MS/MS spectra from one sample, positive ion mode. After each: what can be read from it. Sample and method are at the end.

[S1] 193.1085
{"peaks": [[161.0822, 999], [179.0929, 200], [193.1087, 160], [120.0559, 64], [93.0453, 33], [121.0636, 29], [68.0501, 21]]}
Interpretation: C9H13N4O+; most likely C9H12N4O as [M+H]+. No structure assigned. Confidence 0.91. RT = 4 s.
Fragment ions: m/z 120.0559 C6H6N3+ (loss of C3H7NO); m/z 161.0822 C8H9N4+ (loss of CH4O); m/z 179.0929 C8H11N4O+ (loss of CH2); m/z 193.1087 C9H13N4O+ precursor

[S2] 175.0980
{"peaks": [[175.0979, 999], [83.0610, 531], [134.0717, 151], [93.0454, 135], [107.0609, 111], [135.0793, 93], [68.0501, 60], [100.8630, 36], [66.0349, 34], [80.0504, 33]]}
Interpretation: Composition C9H11N4+; not identified further. Confidence 1.00. RT = 7 s.
Fragment ions: m/z 66.0349 C4H4N+ (loss of C5H7N3); m/z 68.0501 C4H6N+ (loss of C5H5N3); m/z 80.0504 C5H6N+ (loss of C4H5N3); m/z 83.0610 C4H7N2+ (loss of C5H4N2); m/z 93.0454 C5H5N2+ (loss of C4H6N2); m/z 107.0609 C6H7N2+ (loss of C3H4N2); m/z 134.0717 C7H8N3+ (loss of C2H3N); m/z 135.0793 C7H9N3+•; m/z 175.0979 C9H11N4+ precursor

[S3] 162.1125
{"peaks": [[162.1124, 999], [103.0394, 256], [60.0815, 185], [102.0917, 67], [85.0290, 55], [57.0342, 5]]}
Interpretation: Composition C7H16NO3+; not identified further. Confidence 1.00. RT = 20 s.
Fragment ions: m/z 60.0815 C3H10N+ (loss of C4H6O3); m/z 85.0290 C4H5O2+ (loss of C3H11NO); m/z 102.0917 C5H12NO+ (loss of C2H4O2); m/z 103.0394 C4H7O3+ (loss of C3H9N); m/z 162.1124 C7H16NO3+ precursor

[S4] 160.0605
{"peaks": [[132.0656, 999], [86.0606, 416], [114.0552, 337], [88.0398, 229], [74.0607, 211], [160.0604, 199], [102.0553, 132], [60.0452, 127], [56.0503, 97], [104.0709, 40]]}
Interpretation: Composition C6H10NO4+; not identified further. May be an in-source fragment. Confidence 1.00. RT = 21 s.
Fragment ions: m/z 56.0503 C3H6N+ (loss of C3H4O4); m/z 60.0452 C2H6NO+ (loss of C4H4O3); m/z 74.0607 C3H8NO+ (loss of C3H2O3); m/z 86.0606 C4H8NO+ (loss of C2H2O3); m/z 88.0398 C3H6NO2+ (loss of C3H4O2); m/z 102.0553 C4H8NO2+ (loss of C2H2O2); m/z 114.0552 C5H8NO2+ (loss of CH2O2); m/z 132.0656 C5H10NO3+ (loss of CO); m/z 160.0604 C6H10NO4+ precursor

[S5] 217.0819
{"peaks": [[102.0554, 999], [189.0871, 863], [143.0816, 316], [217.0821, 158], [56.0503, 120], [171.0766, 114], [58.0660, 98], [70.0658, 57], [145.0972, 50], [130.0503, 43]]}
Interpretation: C8H13N2O5+; most likely C8H12N2O5 as [M+H]+. No structure assigned. Class: Carboxylic acids and derivatives. Confidence 0.80. RT = 21 s.
Fragment ions: m/z 56.0503 C3H6N+ (loss of C5H7NO5); m/z 58.0660 C3H8N+ (loss of C5H5NO5); m/z 70.0658 C4H8N+ (loss of C4H5NO5); m/z 102.0554 C4H8NO2+ (loss of C4H5NO3); m/z 130.0503 C5H8NO3+ (loss of C3H5NO2); m/z 143.0816 C6H11N2O2+ (loss of C2H2O3); m/z 145.0972 C6H13N2O2+ (loss of C2O3); m/z 171.0766 C7H11N2O3+ (loss of CH2O2); m/z 189.0871 C7H13N2O4+ (loss of CO); m/z 217.0821 C8H13N2O5+ precursor
Structure candidates, most likely first: 2-[4-(carboxymethyl)-3-oxopiperazin-1-yl]acetic acid, O=C(O)CN1CCN(CC(=O)O)C(=O)C1 as [M+H]+, p=29%; Ethylenediaminetriacetic acid, O=C(O)CNCCN(CC(=O)O)CC(=O)O as [M+H-H2O]+, p=18%; something else, p=53%

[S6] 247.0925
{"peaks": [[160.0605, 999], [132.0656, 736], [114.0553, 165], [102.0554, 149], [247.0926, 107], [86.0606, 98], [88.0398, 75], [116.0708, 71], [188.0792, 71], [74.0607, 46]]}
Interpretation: Composition C9H15N2O6+; not identified further. Class: Carboxylic acids and derivatives. Confidence 1.00. RT = 23 s.
Fragment ions: m/z 74.0607 C3H8NO+ (loss of C6H7NO5); m/z 86.0606 C4H8NO+ (loss of C5H7NO5); m/z 88.0398 C3H6NO2+ (loss of C6H9NO4); m/z 102.0554 C4H8NO2+ (loss of C5H7NO4); m/z 114.0553 C5H8NO2+ (loss of C4H7NO4); m/z 116.0708 C5H10NO2+ (loss of C4H5NO4); m/z 132.0656 C5H10NO3+ (loss of C4H5NO3); m/z 160.0605 C6H10NO4+ (loss of C3H5NO2); m/z 247.0926 C9H15N2O6+ precursor
Structure candidates, most likely first: O=C(O)CN(CO)CCN(CC(=O)O)CC(=O)O as [M+H-H2O]+, p=17%; C=[N+](CCN(CC(=O)O)CC(=O)O)CC(=O)O as [M]+, p=6%; something else, p=77%

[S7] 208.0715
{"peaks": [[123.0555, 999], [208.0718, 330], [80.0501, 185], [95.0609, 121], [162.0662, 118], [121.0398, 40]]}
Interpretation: C9H10N3O3+; most likely C9H9N3O3 as [M+H]+. No structure assigned. Confidence 0.95. RT = 25 s.
Fragment ions: m/z 80.0501 C5H6N+ (loss of C4H4N2O3); m/z 95.0609 C5H7N2+ (loss of C4H3NO3); m/z 121.0398 C6H5N2O+ (loss of C3H5NO2); m/z 123.0555 C6H7N2O+ (loss of C3H3NO2); m/z 162.0662 C8H8N3O+ (loss of CH2O2); m/z 208.0718 C9H10N3O3+ precursor
Structure candidates for C9H9N3O3 [M+H]+, most likely first: Isoniazid pyruvate, CC(=NNC(=O)c1ccncc1)C(=O)O, p=46%; O=C(O)CC=NNC(=O)c1ccncc1 (in silico), p=3%; something else, p=51%

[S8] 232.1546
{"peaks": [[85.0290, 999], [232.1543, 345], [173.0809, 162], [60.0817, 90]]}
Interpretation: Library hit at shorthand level: CAR 4:0 | C11H22NO4 | [M]+. Branching and the place of the chain on the backbone are not determined. RT = 34 s.
Fragment ions: m/z 60.0817 C3H10N+ (loss of C8H12O4); m/z 85.0290 C4H5O2+ (loss of C7H17NO2); m/z 173.0809 C8H13O4+ (loss of C3H9N); m/z 232.1543 C11H22NO4+ precursor

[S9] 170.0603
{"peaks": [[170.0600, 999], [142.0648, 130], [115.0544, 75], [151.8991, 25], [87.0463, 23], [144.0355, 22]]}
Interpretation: Composition C11H8NO+; not identified further. Confidence 1.00. RT = 47 s.
Fragment ions: m/z 115.0544 C9H7+ (loss of C2HNO); m/z 142.0648 C10H8N+ (loss of CO); m/z 170.0600 C11H8NO+ precursor
Structure candidates for C11H9NO2 [M+H-H2O]+, most likely first: Indoleacrylic acid, O=C(O)C=Cc1c[nH]c2ccccc12, p=30%; something else, p=70%

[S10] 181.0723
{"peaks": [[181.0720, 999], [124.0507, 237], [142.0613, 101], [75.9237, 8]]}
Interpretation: C7H9N4O2+; most likely C7H8N4O2 as [M+H]+. No structure assigned. Confidence 0.98. RT = 51 s.
Fragment ions: m/z 124.0507 C5H6N3O+ (loss of C2H3NO); m/z 142.0613 C5H8N3O2+ (loss of C2HN); m/z 181.0720 C7H9N4O2+ precursor
Structure candidates for C7H8N4O2 [M+H]+, most likely first: Theophylline, Cn1c(=O)c2[nH]cnc2n(C)c1=O, p=44%; Paraxanthine, Cn1c(O)nc2ncn(C)c2c1=O, p=13%; Cn1c2ncnc-2c(O)n(C)c1=O, p=9%; something else, p=34%

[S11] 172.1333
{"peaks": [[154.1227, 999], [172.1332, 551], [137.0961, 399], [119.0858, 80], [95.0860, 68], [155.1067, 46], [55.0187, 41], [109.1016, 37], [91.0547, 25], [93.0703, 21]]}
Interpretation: gabapentin, C9H17NO2, [M+H]+, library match (level 2). SMILES NCC1(CC(=O)O)CCCCC1 Regioisomers cannot be ruled out by MS2. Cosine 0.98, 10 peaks. RT = 54 s.
Fragment ions: m/z 55.0187 C3H3O+ (loss of C6H15NO); m/z 91.0547 C7H7+ (loss of C2H11NO2); m/z 93.0703 C7H9+ (loss of C2H9NO2); m/z 95.0860 C7H11+ (loss of C2H7NO2); m/z 109.1016 C8H13+ (loss of CH5NO2); m/z 119.0858 C9H11+ (loss of 2 H2O + NH3); m/z 137.0961 C9H13O+ (loss of H2O + NH3); m/z 154.1227 C9H16NO+ (loss of H2O); m/z 155.1067 C9H15O2+ (loss of NH3); m/z 172.1332 C9H18NO2+ precursor

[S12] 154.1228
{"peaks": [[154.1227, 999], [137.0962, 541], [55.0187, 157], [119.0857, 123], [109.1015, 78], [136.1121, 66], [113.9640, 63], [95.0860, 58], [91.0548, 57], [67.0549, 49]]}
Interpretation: Composition C9H16NO+; not identified further. Confidence 1.00. RT = 55 s.
Fragment ions: m/z 55.0187 C3H3O+ (loss of C6H13N); m/z 67.0549 C5H7+ (loss of C4H9NO); m/z 91.0548 C7H7+ (loss of C2H9NO); m/z 95.0860 C7H11+ (loss of C2H5NO); m/z 109.1015 C8H13+ (loss of CH3NO); m/z 119.0857 C9H11+ (loss of H2O + NH3); m/z 136.1121 C9H14N+ (loss of H2O); m/z 137.0962 C9H13O+ (loss of NH3); m/z 154.1227 C9H16NO+ precursor

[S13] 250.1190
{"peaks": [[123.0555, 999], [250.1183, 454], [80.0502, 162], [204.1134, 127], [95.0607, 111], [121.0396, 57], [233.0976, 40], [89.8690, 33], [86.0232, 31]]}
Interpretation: Composition C12H16N3O3+; not identified further. Class: Pyridines and derivatives. Confidence 0.98. RT = 117 s.
Fragment ions: m/z 80.0502 C5H6N+ (loss of C7H10N2O3); m/z 95.0607 C5H7N2+ (loss of C7H9NO3); m/z 121.0396 C6H5N2O+ (loss of C6H11NO2); m/z 123.0555 C6H7N2O+ (loss of C6H9NO2); m/z 204.1134 C11H14N3O+ (loss of CH2O2); m/z 250.1183 C12H16N3O3+ precursor
Structure candidates for C12H15N3O3 [M+H]+, most likely first: CC(C)CC(=NNC(=O)c1ccncc1)C(=O)O (in silico), p=14%; something else, p=86%

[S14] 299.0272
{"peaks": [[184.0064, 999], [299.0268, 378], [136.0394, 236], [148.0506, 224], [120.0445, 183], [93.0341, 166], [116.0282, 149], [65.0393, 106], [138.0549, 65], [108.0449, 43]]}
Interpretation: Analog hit: sulfamethizole | Cc1nnc(NS(=O)(=O)c2ccc(N)cc2)s1 | [M+H]+ | delta +27.9949 | +CO. Ion C10H11N4O3S2+, neutral C10H10N4O3S2. The scaffold is a hypothesis. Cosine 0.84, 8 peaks. RT = 153 s.
Fragment ions: m/z 65.0393 C5H5+; m/z 93.0341 C6H5O+; m/z 108.0449 C6H6NO+ (loss of C4H5N3O2S2); m/z 116.0282 C3H6N3S+ (loss of C7H5NO3S); m/z 120.0445 C7H6NO+ (loss of C3H5N3O2S2); m/z 136.0394 C7H6NO2+ (loss of C3H5N3OS2); m/z 138.0549 C7H8NO2+ (loss of C3H3N3OS2); m/z 148.0506 C7H6N3O+ (loss of C3H5NO2S2); m/z 184.0064 C7H6NO3S+ (loss of C3H5N3S); m/z 299.0268 C10H11N4O3S2+ precursor

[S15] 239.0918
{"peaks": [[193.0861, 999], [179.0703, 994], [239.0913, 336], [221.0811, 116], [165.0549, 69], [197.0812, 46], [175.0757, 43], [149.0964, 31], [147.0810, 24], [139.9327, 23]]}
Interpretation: C12H15O5+; most likely C12H14O5 as [M+H]+. No structure assigned. Confidence 0.79. RT = 166 s.
Fragment ions: m/z 165.0549 C9H9O3+ (loss of C3H6O2); m/z 175.0757 C11H11O2+ (loss of CH2O2 + H2O); m/z 179.0703 C10H11O3+ (loss of C2H4O2); m/z 193.0861 C11H13O3+ (loss of CH2O2); m/z 197.0812 C10H13O4+ (loss of C2H2O); m/z 221.0811 C12H13O4+ (loss of H2O); m/z 239.0913 C12H15O5+ precursor
Structure candidates for C12H14O5 [M+H]+, most likely first: 3-carboxy-4-methyl-5-propylene-2-furanpropanoic acid, CC=Cc1oc(CCC(=O)O)c(C(=O)O)c1C, p=40%; 3,4-dimethyl-5-carboxyethyl-2-furanacrylic acid, Cc1c(C=CC(=O)O)oc(CCC(=O)O)c1C, p=5%; something else, p=55%

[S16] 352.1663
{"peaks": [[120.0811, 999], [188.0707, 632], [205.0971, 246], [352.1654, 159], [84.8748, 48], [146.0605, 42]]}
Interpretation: H-phe-trp-oh, NC(Cc1ccccc1)C(=O)NC(Cc1c[nH]c2ccccc12)C(=O)O or a close isomer (C20H21N3O3, [M+H]+). Class: Carboxylic acids and derivatives. Confidence 0.99. RT = 167 s.
Fragment ions: m/z 120.0811 C8H10N+; m/z 146.0605 C9H8NO+; m/z 188.0707 C11H10NO2+ (loss of C9H12N2O); m/z 205.0971 C11H13N2O2+ (loss of C9H9NO); m/z 352.1654 C20H22N3O3+ precursor
Structure candidates for C20H21N3O3 [M+H]+, most likely first: H-phe-trp-oh, NC(Cc1ccccc1)C(=O)NC(Cc1c[nH]c2ccccc12)C(=O)O, p=99%; something else, p=1%

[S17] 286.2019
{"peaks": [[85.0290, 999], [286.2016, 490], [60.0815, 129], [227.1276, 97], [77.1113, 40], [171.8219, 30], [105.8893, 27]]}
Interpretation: Lipid: CAR 8:1 (C15H27NO4, [M+H]+). RT = 182 s.
Fragment ions: m/z 60.0815 C3H10N+; m/z 85.0290 C4H5O2+; m/z 227.1276 C12H19O4+ (loss of C3H9N); m/z 286.2016 C15H28NO4+ precursor

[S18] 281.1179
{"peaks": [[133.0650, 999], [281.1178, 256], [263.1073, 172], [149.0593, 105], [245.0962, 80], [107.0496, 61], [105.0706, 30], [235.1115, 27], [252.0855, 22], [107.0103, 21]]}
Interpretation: Composition C18H17O3+; not identified further. Class: Furanoid lignans. Confidence 0.98. RT = 188 s.
Fragment ions: m/z 107.0496 C7H7O+ (loss of C11H10O2); m/z 133.0650 C9H9O+ (loss of C9H8O2); m/z 149.0593 C9H9O2+ (loss of C9H8O); m/z 245.0962 C18H13O+ (loss of 2 H2O); m/z 263.1073 C18H15O2+ (loss of H2O); m/z 281.1178 C18H17O3+ precursor
Structure candidates for C18H18O4 [M+H-H2O]+, most likely first: Enterolactone, O=C1OCC(Cc2cccc(O)c2)C1Cc1cccc(O)c1, p=30%; something else, p=70%

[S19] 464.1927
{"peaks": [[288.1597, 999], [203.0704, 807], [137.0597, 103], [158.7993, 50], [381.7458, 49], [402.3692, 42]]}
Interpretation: C23H30NO9+; most likely C23H29NO9 as [M+H]+. No structure assigned. Confidence 0.98. RT = 197 s.
Fragment ions: m/z 137.0597 C8H9O2+; m/z 203.0704 C12H11O3+; m/z 288.1597 C17H22NO3+ (loss of C6H8O6)
Structure candidates for C23H29NO9 [M+H]+, most likely first: COc1cc(C=CC=CC(=O)N2CCCCC2)ccc1OC1OC(C(=O)O)C(O)C(O)C1O (in silico), p=21%; COc1ccc(C=CC=CC(=O)N2CCCCC2)cc1OC1OC(C(=O)O)C(O)C(O)C1O (in silico), p=3%; something else, p=76%

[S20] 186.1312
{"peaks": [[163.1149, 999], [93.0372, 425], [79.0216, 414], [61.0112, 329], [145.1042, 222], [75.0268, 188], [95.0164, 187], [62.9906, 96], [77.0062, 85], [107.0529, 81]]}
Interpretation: Unknown. RT = 199 s

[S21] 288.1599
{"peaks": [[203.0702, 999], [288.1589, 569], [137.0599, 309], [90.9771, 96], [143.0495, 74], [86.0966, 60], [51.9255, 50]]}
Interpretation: Composition C17H22NO3+; not identified further. Confidence 0.99. RT = 203 s.
Fragment ions: m/z 86.0966 C5H12N+; m/z 137.0599 C8H9O2+ (loss of C9H13NO); m/z 143.0495 C10H7O+ (loss of C7H15NO2); m/z 203.0702 C12H11O3+ (loss of C5H11N); m/z 288.1589 C17H22NO3+ precursor

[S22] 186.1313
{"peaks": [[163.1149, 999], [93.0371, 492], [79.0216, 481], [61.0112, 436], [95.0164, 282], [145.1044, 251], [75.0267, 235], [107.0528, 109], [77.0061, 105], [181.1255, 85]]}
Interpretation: Unassigned. RT = 214 s

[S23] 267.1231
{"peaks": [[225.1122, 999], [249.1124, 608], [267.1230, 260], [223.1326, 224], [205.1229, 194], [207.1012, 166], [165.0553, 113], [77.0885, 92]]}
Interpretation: Composition C14H19O5+; not identified further. Confidence 1.00. RT = 222 s.
Fragment ions: m/z 165.0553 C9H9O3+ (loss of C5H10O2); m/z 205.1229 C13H17O2+ (loss of CH2O3); m/z 207.1012 C12H15O3+ (loss of C2H4O2); m/z 223.1326 C13H19O3+ (loss of CO2); m/z 225.1122 C12H17O4+ (loss of C2H2O); m/z 249.1124 C14H17O4+ (loss of H2O); m/z 267.1230 C14H19O5+ precursor

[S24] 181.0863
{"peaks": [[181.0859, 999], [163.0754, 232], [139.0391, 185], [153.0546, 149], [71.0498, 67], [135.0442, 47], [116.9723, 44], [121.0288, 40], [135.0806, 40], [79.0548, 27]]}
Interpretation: C10H13O3+; most likely C10H12O3 as [M+H]+. No structure assigned. Confidence 0.81. RT = 229 s.
Fragment ions: m/z 71.0498 C4H7O+ (loss of C6H6O2); m/z 79.0548 C6H7+ (loss of C4H6O3); m/z 121.0288 C7H5O2+ (loss of C3H8O); m/z 135.0442 C8H7O2+ (loss of C2H6O); m/z 135.0806 C9H11O+ (loss of CH2O2); m/z 139.0391 C7H7O3+ (loss of C3H6); m/z 153.0546 C8H9O3+ (loss of C2H4); m/z 163.0754 C10H11O2+ (loss of H2O); m/z 181.0859 C10H13O3+ precursor
Structure candidates for C10H12O3 [M+H]+, most likely first: 1-(2,4-Dihydroxyphenyl)-1-butanone, CCCC(=O)c1ccc(O)cc1O, p=7%; 4-hydroxy-6-[(E)-pent-1-enyl]pyran-2-one, CCCC=Cc1cc(O)cc(=O)o1, p=5%; something else, p=88%

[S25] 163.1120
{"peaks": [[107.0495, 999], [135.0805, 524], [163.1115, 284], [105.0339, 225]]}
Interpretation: Composition C11H15O+; not identified further. Confidence 1.00. RT = 230 s.
Fragment ions: m/z 105.0339 C7H5O+ (loss of C4H10); m/z 107.0495 C7H7O+ (loss of C4H8); m/z 135.0805 C9H11O+ (loss of C2H4); m/z 163.1115 C11H15O+ precursor

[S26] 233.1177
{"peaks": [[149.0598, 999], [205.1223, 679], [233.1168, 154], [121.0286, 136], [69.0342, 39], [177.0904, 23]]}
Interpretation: Composition C14H17O3+; not identified further. Class: Organooxygen compounds. Confidence 1.00. RT = 239 s.
Fragment ions: m/z 121.0286 C7H5O2+ (loss of C7H12O); m/z 149.0598 C9H9O2+ (loss of C5H8O); m/z 205.1223 C13H17O2+ (loss of CO); m/z 233.1168 C14H17O3+ precursor

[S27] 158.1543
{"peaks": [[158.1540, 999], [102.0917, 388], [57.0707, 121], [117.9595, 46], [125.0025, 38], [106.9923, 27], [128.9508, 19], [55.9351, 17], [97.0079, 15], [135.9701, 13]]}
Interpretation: C9H20NO+; most likely C9H19NO as [M+H]+. No structure assigned. Confidence 0.91. RT = 240 s.
Fragment ions: m/z 57.0707 C4H9+ (loss of C5H11NO); m/z 102.0917 C5H12NO+ (loss of C4H8); m/z 158.1540 C9H20NO+ precursor

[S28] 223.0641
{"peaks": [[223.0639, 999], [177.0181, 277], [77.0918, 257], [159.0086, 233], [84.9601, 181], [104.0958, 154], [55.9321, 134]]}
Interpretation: Unassigned. RT = 244 s

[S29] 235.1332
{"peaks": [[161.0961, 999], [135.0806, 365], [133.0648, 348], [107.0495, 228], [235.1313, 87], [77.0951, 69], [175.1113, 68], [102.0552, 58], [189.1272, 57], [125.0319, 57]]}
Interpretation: Composition C14H19O3+; not identified further. Confidence 1.00. RT = 262 s.
Fragment ions: m/z 107.0495 C7H7O+ (loss of C7H12O2); m/z 133.0648 C9H9O+ (loss of C5H10O2); m/z 135.0806 C9H11O+ (loss of C5H8O2); m/z 161.0961 C11H13O+ (loss of C3H6O2); m/z 175.1113 C12H15O+ (loss of C2H4O2); m/z 189.1272 C13H17O+ (loss of CH2O2); m/z 235.1313 C14H19O3+ precursor

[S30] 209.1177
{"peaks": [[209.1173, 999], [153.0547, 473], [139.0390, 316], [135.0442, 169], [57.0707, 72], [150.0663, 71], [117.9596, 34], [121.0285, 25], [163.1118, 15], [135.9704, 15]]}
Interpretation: Composition C12H17O3+; not identified further. Confidence 1.00. RT = 266 s.
Fragment ions: m/z 57.0707 C4H9+ (loss of C8H8O3); m/z 121.0285 C7H5O2+ (loss of C5H12O); m/z 135.0442 C8H7O2+ (loss of C4H10O); m/z 139.0390 C7H7O3+ (loss of C5H10); m/z 153.0547 C8H9O3+ (loss of C4H8); m/z 209.1173 C12H17O3+ precursor

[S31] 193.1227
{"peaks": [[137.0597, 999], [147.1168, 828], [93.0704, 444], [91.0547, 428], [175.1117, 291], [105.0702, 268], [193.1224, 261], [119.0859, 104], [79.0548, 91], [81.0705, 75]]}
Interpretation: Composition C12H17O2+; not identified further. Confidence 0.99. RT = 267 s.
Fragment ions: m/z 79.0548 C6H7+ (loss of C6H10O2); m/z 81.0705 C6H9+ (loss of C6H8O2); m/z 91.0547 C7H7+ (loss of C5H10O2); m/z 93.0704 C7H9+ (loss of C5H8O2); m/z 105.0702 C8H9+ (loss of C4H8O2); m/z 119.0859 C9H11+ (loss of C3H6O2); m/z 137.0597 C8H9O2+ (loss of C4H8); m/z 147.1168 C11H15+ (loss of CH2O2); m/z 175.1117 C12H15O+ (loss of H2O); m/z 193.1224 C12H17O2+ precursor

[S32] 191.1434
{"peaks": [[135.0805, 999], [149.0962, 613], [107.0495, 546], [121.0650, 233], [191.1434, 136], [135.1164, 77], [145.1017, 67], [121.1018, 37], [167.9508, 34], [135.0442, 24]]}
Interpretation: Composition C13H19O+; not identified further. Confidence 1.00. RT = 274 s.
Fragment ions: m/z 107.0495 C7H7O+ (loss of C6H12); m/z 121.0650 C8H9O+ (loss of C5H10); m/z 135.0805 C9H11O+ (loss of C4H8); m/z 135.1164 C10H15+ (loss of C3H4O); m/z 145.1017 C11H13+ (loss of C2H6O); m/z 149.0962 C10H13O+ (loss of C3H6); m/z 191.1434 C13H19O+ precursor

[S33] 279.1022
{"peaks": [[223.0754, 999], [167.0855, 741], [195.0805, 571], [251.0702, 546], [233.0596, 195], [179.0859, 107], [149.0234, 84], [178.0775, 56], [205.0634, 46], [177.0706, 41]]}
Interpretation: Composition C18H15O3+; not identified further. Confidence 1.00. RT = 315 s.
Fragment ions: m/z 149.0234 C8H5O3+ (loss of C10H10); m/z 167.0855 C13H11+ (loss of C5H4O3); m/z 177.0706 C14H9+ (loss of C4H6O3); m/z 179.0859 C14H11+ (loss of C4H4O3); m/z 195.0805 C14H11O+ (loss of C4H4O2); m/z 223.0754 C15H11O2+ (loss of C3H4O); m/z 233.0596 C16H9O2+ (loss of C2H6O); m/z 251.0702 C16H11O3+ (loss of C2H4)

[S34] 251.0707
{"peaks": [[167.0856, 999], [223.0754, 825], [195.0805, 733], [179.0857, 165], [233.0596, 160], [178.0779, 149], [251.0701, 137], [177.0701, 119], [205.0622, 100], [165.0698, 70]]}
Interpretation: Composition C16H11O3+; not identified further. Confidence 1.00. Possibly an in-source product of S33. RT = 316 s.
Fragment ions: m/z 165.0698 C13H9+ (loss of C3H2O3); m/z 167.0856 C13H11+ (loss of C3O3); m/z 177.0701 C14H9+ (loss of C2H2O3); m/z 178.0779 C14H10+•; m/z 179.0857 C14H11+ (loss of C2O3); m/z 195.0805 C14H11O+ (loss of C2O2); m/z 223.0754 C15H11O2+ (loss of CO); m/z 233.0596 C16H9O2+ (loss of H2O); m/z 251.0701 C16H11O3+ precursor

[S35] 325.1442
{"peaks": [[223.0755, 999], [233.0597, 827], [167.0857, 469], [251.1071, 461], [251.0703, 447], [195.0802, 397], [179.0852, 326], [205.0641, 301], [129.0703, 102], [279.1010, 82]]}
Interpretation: C20H21O4+; most likely C20H20O4 as [M+H]+. No structure assigned. Confidence 0.97. RT = 319 s.
Fragment ions: m/z 129.0703 C10H9+ (loss of C10H12O4); m/z 167.0857 C13H11+ (loss of C7H10O4); m/z 179.0852 C14H11+ (loss of C6H10O4); m/z 195.0802 C14H11O+ (loss of C6H10O3); m/z 223.0755 C15H11O2+ (loss of C5H10O2); m/z 251.0703 C16H11O3+ (loss of C4H10O); m/z 251.1071 C17H15O2+ (loss of C3H6O2)
Structure candidates for C20H20O4 [M+H]+, most likely first: diethyl (E)-2,3-diphenylbut-2-enedioate, CCOC(=O)C(=C(C(=O)OCC)c1ccccc1)c1ccccc1, p=34%; something else, p=66%

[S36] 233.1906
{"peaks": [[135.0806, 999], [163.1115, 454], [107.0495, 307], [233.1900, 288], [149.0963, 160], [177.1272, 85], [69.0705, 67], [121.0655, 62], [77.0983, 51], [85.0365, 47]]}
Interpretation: Composition C16H25O+; not identified further. Confidence 1.00. RT = 330 s.
Fragment ions: m/z 69.0705 C5H9+ (loss of C11H16O); m/z 107.0495 C7H7O+ (loss of C9H18); m/z 121.0655 C8H9O+ (loss of C8H16); m/z 135.0806 C9H11O+ (loss of C7H14); m/z 149.0963 C10H13O+ (loss of C6H12); m/z 163.1115 C11H15O+ (loss of C5H10); m/z 177.1272 C12H17O+ (loss of C4H8); m/z 233.1900 C16H25O+ precursor
Structure candidates for C16H24O [M+H]+, most likely first: 6-ethoxy-1,1,4,4-tetramethyl-2,3-dihydronaphthalene, CCOc1ccc2c(c1)C(C)(C)CCC2(C)C, p=6%; 3-ethyl-5,5,8,8-tetramethyl-6,7-dihydronaphthalen-2-ol, CCc1cc2c(cc1O)C(C)(C)CCC2(C)C, p=5%; something else, p=89%

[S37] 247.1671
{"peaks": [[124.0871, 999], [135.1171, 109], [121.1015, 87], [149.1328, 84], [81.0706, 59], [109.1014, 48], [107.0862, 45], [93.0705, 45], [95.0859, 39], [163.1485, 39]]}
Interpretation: Composition C12H19N6+; not identified further. Confidence 0.98. RT = 344 s.
Fragment ions: m/z 81.0706 C6H9+ (loss of C6H10N6); m/z 93.0705 C7H9+ (loss of C5H10N6); m/z 107.0862 C8H11+ (loss of C4H8N6); m/z 109.1014 C8H13+ (loss of C4H6N6); m/z 124.0871 C6H10N3+ (loss of C6H9N3)

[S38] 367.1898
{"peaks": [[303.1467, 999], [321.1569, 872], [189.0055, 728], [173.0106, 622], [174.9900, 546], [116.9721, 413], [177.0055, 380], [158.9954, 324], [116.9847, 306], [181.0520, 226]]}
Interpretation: Unknown. RT = 371 s

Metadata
Sample origin: Homo sapiens
Mass spectrometer: Q Exactive
Material: blood plasma
Clinical group: rheumatoid arthritis
Method: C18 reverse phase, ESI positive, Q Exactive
Time: visit T3
Extract: methanol-water (1:1)
Treatment: anti-inflammatory diet
Study: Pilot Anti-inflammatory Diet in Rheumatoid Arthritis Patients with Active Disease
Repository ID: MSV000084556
